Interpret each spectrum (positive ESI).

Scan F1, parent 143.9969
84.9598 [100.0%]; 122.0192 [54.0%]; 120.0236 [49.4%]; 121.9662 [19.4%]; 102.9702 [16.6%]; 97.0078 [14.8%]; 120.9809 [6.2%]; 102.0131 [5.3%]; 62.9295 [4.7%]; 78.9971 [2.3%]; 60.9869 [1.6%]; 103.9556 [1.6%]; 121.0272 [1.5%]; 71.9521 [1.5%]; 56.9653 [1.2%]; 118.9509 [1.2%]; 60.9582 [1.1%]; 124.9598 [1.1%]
Unknown. tR 2.0 min.

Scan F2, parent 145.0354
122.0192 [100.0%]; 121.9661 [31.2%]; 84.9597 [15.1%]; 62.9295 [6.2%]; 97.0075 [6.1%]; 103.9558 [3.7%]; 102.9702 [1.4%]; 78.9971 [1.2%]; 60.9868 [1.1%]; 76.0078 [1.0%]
No confident match or formula. tR 2.1 min.

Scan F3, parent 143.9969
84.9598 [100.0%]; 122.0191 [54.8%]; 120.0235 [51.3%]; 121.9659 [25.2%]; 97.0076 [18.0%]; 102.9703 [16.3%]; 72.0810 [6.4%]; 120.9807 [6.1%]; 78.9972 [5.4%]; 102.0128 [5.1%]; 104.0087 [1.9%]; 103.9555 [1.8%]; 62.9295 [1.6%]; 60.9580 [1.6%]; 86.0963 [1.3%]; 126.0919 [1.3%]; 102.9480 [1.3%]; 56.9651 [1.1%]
No annotation. tR 2.1 min.

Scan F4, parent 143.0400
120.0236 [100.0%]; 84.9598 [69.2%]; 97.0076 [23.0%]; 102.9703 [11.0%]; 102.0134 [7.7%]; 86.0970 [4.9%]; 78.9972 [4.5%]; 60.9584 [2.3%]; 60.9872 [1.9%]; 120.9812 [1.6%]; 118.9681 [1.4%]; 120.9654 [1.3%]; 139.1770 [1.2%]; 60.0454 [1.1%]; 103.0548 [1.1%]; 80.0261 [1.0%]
Unassigned. tR 2.3 min.

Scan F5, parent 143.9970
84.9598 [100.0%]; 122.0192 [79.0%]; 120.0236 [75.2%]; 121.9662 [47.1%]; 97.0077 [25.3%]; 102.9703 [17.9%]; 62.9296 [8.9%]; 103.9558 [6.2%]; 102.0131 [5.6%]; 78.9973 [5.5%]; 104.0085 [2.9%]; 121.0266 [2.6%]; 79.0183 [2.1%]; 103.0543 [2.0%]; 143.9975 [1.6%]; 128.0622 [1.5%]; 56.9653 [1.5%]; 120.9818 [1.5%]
Not annotated. tR 2.7 min.

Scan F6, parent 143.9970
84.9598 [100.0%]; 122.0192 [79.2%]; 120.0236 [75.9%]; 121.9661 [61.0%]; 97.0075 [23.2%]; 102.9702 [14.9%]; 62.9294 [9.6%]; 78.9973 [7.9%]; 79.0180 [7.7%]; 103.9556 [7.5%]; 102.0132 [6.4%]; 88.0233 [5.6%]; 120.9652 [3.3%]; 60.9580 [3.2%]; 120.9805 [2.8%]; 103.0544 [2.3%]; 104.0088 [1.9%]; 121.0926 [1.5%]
Unassigned. tR 2.9 min.

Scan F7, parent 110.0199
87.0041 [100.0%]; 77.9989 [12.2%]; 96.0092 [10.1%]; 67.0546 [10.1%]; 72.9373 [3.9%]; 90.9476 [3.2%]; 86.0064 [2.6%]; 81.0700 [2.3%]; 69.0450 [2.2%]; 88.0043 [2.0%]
Unknown. tR 5.8 min.

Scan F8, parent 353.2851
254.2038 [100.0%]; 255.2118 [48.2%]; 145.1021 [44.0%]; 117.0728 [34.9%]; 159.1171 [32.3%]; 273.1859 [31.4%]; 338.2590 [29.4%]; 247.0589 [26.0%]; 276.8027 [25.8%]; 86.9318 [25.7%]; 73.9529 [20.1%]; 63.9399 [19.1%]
No confident match or formula. tR 6.0 min.

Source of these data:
Species: Rattus
Acquired on: Q Exactive
Preparation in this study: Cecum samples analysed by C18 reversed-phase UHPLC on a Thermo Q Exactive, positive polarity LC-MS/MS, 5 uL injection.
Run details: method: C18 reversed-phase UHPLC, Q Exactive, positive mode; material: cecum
Study: SEED - Rat Cecum
